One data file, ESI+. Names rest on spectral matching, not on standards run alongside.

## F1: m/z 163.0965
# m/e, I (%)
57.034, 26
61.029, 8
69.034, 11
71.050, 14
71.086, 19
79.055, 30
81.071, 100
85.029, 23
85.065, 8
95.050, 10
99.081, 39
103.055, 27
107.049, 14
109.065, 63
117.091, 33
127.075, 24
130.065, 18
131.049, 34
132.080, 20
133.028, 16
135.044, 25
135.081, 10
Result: Likely formula C7H14O4 ([M+H]+, ion C7H15O4+). Energy setting: 27.5.
Peaks: 127.075 = C7H11O2+; 117.091 = C6H13O2+; 109.065 = C7H9O+; 99.081 = C6H11O+; 95.050 = C6H7O+; 85.065 = C5H9O+; 85.029 = C4H5O2+; 81.071 = C6H9+; 79.055 = C6H7+; 71.086 = C5H11+; 71.050 = C4H7O+; 69.034 = C4H5O+; 61.029 = C2H5O2+; 57.034 = C3H5O+

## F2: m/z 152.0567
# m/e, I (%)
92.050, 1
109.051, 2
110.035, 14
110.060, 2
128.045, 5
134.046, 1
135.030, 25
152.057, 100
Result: Putatively guanine (C5H5N5O, [M+H]+): Nc1nc(=O)c2[nH]cnc2[nH]1 Regioisomers cannot be ruled out by MS2. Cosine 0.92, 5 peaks. Energy setting: 27.5.
Peaks: 152.057 = C5H6N5O+ (precursor); 135.030 = C5H3N4O+; 134.046 = C5H4N5+; 110.035 = C4H4N3O+; 109.051 = C4H5N4+

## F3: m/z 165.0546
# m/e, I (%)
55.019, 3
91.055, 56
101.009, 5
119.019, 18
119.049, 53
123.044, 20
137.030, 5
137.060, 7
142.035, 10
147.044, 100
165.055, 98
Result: Level 3: C9H8O3 | [M+H]+ | p-coumaric acid or isomer | O=C(O)C=Cc1ccc(O)cc1 Ambiguous: 3-hydroxycinnamic acid (O=C(O)C=Cc1cccc(O)c1) fits too. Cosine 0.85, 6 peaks. Energy setting: 27.5.
Peaks: 165.055 = C9H9O3+ (precursor); 147.044 = C9H7O2+; 123.044 = C7H7O2+; 119.049 = C8H7O+; 91.055 = C7H7+

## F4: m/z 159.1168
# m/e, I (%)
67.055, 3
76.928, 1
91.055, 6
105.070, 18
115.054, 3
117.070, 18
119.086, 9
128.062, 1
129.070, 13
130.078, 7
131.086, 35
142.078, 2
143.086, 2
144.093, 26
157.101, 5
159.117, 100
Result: Ion formula C12H15+; adduct and structure open. Energy setting: 27.5.
Peaks: 159.117 = C12H15+ (precursor); 144.093 = C11H12+•; 143.086 = C11H11+; 131.086 = C10H11+; 130.078 = C10H10+•; 129.070 = C10H9+; 119.086 = C9H11+; 117.070 = C9H9+; 115.054 = C9H7+; 105.070 = C8H9+; 91.055 = C7H7+; 67.055 = C5H7+

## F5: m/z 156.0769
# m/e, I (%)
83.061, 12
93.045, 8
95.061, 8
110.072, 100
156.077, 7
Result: [M+H]+, C6H9N3O2, NC(Cc1c[nH]cn1)C(=O)O, histidine [level 2] A positional isomer or stereoisomer could give the same spectrum. Energy setting: 27.5.
Peaks: 156.077 = C6H10N3O2+ (precursor); 110.072 = C5H8N3+ histidine immonium; 95.061 = C5H7N2+; 93.045 = C5H5N2+; 83.061 = C4H7N2+ (piece *Cc1c[nH]cn1)

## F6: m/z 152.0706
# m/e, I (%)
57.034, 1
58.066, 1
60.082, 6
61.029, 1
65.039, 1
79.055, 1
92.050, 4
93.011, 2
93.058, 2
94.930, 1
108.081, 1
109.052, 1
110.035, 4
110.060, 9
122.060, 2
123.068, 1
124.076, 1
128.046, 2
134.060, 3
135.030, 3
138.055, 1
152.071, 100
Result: Ion formula C8H10NO2+; adduct and structure open. Energy setting: 27.5.
Peaks: 152.071 = C8H10NO2+ (precursor); 138.055 = C7H8NO2+; 134.060 = C8H8NO+; 124.076 = C7H10NO+; 122.060 = C7H8NO+; 110.060 = C6H8NO+; 109.052 = C6H7NO+•; 108.081 = C7H10N+; 93.058 = C6H7N+•; 92.050 = C6H6N+; 79.055 = C6H7+; 65.039 = C5H5+; 61.029 = C2H5O2+; 57.034 = C3H5O+

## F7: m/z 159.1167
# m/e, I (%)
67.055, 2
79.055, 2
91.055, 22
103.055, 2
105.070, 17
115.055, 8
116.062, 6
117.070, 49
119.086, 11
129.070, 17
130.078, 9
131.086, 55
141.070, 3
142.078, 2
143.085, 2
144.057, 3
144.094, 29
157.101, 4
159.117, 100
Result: Ion formula C12H15+; adduct and structure open. Energy setting: 27.5.
Peaks: 159.117 = C12H15+ (precursor); 144.094 = C11H12+•; 131.086 = C10H11+; 130.078 = C10H10+•; 129.070 = C10H9+; 119.086 = C9H11+; 117.070 = C9H9+; 116.062 = C9H8+•; 115.055 = C9H7+; 105.070 = C8H9+; 91.055 = C7H7+; 67.055 = C5H7+

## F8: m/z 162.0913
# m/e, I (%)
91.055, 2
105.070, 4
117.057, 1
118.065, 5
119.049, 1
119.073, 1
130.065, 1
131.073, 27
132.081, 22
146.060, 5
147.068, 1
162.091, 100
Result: Likely formula C10H11NO ([M+H]+, ion C10H12NO+). Energy setting: 27.5.
Peaks: 162.091 = C10H12NO+ (precursor); 146.060 = C9H8NO+; 132.081 = C9H10N+; 131.073 = C9H9N+•; 130.065 = C9H8N+; 119.049 = C8H7O+; 118.065 = C8H8N+; 105.070 = C8H9+; 91.055 = C7H7+
Structure candidates for C10H11NO [M+H]+, most likely first: 10% 5-methoxy-2-methyl-1H-indole, COc1ccc2[nH]c(C)cc2c1; 8% 2-methoxy-1-methylindole, COc1cc2ccccc2n1C; 5% 2-methoxy-3-methyl-1H-indole, COc1[nH]c2ccccc2c1C; 4% 3-methoxy-1-methylindole, COc1cn(C)c2ccccc12; 3% 4-methoxy-1-methylindole, COc1cccc2c1ccn2C; 70% not listed

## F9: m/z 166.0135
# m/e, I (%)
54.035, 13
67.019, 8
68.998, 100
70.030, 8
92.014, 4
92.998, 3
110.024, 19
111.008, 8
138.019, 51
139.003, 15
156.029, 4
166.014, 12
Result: Ion formula C7H4NO4+; adduct and structure open. Energy setting: 27.5.
Peaks: 166.014 = C7H4NO4+ (precursor); 138.019 = C6H4NO3+; 111.008 = C5H3O3+; 110.024 = C5H4NO2+; 68.998 = C3HO2+; 67.019 = C4H3O+
Structure candidates for C7H5NO5 [M+H-H2O]+, most likely first: 10% Enaminomycin A, N=C1C(=O)C2OC2C(O)=C1C(=O)O; 90% not listed

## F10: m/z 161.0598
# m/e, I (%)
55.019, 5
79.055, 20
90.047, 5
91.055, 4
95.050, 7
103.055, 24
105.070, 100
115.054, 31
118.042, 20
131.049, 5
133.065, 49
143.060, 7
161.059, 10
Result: Ion formula C10H9O2+; adduct and structure open. Energy setting: 27.5.
Peaks: 161.059 = C10H9O2+ (precursor); 133.065 = C9H9O+; 131.049 = C9H7O+; 118.042 = C8H6O+•; 115.054 = C9H7+; 105.070 = C8H9+; 103.055 = C8H7+; 95.050 = C6H7O+; 79.055 = C6H7+; 55.019 = C3H3O+
Structure candidates for C10H8O2 [M+H]+, most likely first: 9% Viburtinal, Cc1cocc2c(C=O)ccc1-2; 4% 3-methyl-1-benzofuran-7-carbaldehyde, Cc1coc2c(C=O)cccc12; 87% not listed

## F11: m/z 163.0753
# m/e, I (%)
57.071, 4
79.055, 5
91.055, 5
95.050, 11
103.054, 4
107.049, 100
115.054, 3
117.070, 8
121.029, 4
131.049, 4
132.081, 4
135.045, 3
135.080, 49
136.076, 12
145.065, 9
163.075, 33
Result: Ion formula C10H11O2+; adduct and structure open. Energy setting: 27.5.
Peaks: 163.075 = C10H11O2+ (precursor); 145.065 = C10H9O+; 135.080 = C9H11O+; 131.049 = C9H7O+; 121.029 = C7H5O2+; 117.070 = C9H9+; 107.049 = C7H7O+; 103.054 = C8H7+; 95.050 = C6H7O+; 91.055 = C7H7+; 79.055 = C6H7+

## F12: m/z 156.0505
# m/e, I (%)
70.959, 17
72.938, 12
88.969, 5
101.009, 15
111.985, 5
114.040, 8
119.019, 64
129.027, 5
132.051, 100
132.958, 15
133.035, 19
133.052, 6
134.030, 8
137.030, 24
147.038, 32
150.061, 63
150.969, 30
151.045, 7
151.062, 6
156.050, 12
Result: No annotation. Energy setting: 27.5.

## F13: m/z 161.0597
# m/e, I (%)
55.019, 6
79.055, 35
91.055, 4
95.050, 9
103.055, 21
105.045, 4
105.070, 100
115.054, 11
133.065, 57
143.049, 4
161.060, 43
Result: Ion formula C10H9O2+; adduct and structure open. Energy setting: 27.5.
Peaks: 161.060 = C10H9O2+ (precursor); 133.065 = C9H9O+; 115.054 = C9H7+; 105.070 = C8H9+; 103.055 = C8H7+; 95.050 = C6H7O+; 91.055 = C7H7+; 79.055 = C6H7+; 55.019 = C3H3O+
Structure candidates for C10H8O2 [M+H]+, most likely first: 9% Viburtinal, Cc1cocc2c(C=O)ccc1-2; 4% 3-methyl-1-benzofuran-7-carbaldehyde, Cc1coc2c(C=O)cccc12; 87% not listed

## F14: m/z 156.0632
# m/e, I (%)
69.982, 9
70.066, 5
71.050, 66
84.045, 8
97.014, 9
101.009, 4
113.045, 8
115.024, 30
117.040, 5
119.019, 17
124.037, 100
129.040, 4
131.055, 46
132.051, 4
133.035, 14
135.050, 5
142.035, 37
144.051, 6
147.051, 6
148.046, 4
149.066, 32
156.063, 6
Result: Unassigned. Energy setting: 27.5.

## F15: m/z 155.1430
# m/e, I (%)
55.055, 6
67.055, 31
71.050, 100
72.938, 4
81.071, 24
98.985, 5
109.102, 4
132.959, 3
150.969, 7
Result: Likely formula C10H18O ([M+H]+, ion C10H19O+). Energy setting: 27.5.
Peaks: 81.071 = C6H9+; 71.050 = C4H7O+; 67.055 = C5H7+; 55.055 = C4H7+
Structure candidates for C10H18O [M+H]+, most likely first: 32% Linalool, C=CC(C)(O)CCC=C(C)C; 68% not listed

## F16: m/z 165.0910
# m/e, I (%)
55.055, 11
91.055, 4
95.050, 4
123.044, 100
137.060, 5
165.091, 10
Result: Ion formula C10H13O2+; adduct and structure open. Energy setting: 27.5.
Peaks: 165.091 = C10H13O2+ (precursor); 137.060 = C8H9O2+; 123.044 = C7H7O2+; 91.055 = C7H7+; 55.055 = C4H7+

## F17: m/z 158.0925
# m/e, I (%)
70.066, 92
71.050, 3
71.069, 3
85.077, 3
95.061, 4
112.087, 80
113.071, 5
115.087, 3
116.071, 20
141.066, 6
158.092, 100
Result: Likely formula C6H11N3O2 ([M+H]+, ion C6H12N3O2+). Energy setting: 27.5.
Peaks: 158.092 = C6H12N3O2+ (precursor); 141.066 = C6H9N2O2+; 116.071 = C5H10NO2+; 113.071 = C5H9N2O+; 112.087 = C5H10N3+; 70.066 = C4H8N+
Structure candidates for C6H11N3O2 [M+H]+, most likely first: 30% 2-amino-5-(cyanoamino)pentanoic acid, N#CNCCCC(N)C(=O)O; 23% NC1=NCCCC(C(=O)O)N1; 4% 2-amino-2-(propyliminomethylimino)acetic acid, CCCN=CN=C(N)C(=O)O; 43% not listed

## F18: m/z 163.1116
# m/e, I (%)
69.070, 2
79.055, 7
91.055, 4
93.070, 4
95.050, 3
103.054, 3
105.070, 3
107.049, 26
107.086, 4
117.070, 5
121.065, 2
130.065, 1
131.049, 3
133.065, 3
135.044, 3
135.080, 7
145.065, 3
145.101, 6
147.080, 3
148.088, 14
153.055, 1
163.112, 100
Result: Ion formula C11H15O+; adduct and structure open. Energy setting: 27.5.
Peaks: 163.112 = C11H15O+ (precursor); 148.088 = C10H12O+•; 147.080 = C10H11O+; 145.101 = C11H13+; 135.080 = C9H11O+; 133.065 = C9H9O+; 121.065 = C8H9O+; 117.070 = C9H9+; 107.086 = C8H11+; 107.049 = C7H7O+; 105.070 = C8H9+; 103.054 = C8H7+; 95.050 = C6H7O+; 93.070 = C7H9+; 91.055 = C7H7+; 79.055 = C6H7+; 69.070 = C5H9+

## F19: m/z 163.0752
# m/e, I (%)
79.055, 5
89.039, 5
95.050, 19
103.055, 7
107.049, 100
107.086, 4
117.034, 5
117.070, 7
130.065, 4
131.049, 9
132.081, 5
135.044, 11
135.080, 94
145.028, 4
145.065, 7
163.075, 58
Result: Ion formula C10H11O2+; adduct and structure open. Energy setting: 27.5.
Peaks: 163.075 = C10H11O2+ (precursor); 145.065 = C10H9O+; 135.080 = C9H11O+; 135.044 = C8H7O2+; 131.049 = C9H7O+; 117.070 = C9H9+; 117.034 = C8H5O+; 107.086 = C8H11+; 107.049 = C7H7O+; 103.055 = C8H7+; 95.050 = C6H7O+; 89.039 = C7H5+; 79.055 = C6H7+
Structure candidates for C10H12O3 [M+H-H2O]+, most likely first: 6% Coniferyl alcohol, COc1cc(C=CCO)ccc1O; 4% Methyl 3-(4-hydroxyphenyl)propionate, COC(=O)CCc1ccc(O)cc1; 90% not listed

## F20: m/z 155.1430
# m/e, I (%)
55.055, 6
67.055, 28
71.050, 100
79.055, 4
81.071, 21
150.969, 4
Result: Likely formula C10H18O ([M+H]+, ion C10H19O+). Energy setting: 27.5.
Peaks: 81.071 = C6H9+; 71.050 = C4H7O+; 67.055 = C5H7+; 55.055 = C4H7+
Structure candidates for C10H18O [M+H]+, most likely first: 32% Linalool, C=CC(C)(O)CCC=C(C)C; 68% not listed

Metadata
Study organism: Scutellaria barbata
Mass spectrometer: Q Exactive
Project: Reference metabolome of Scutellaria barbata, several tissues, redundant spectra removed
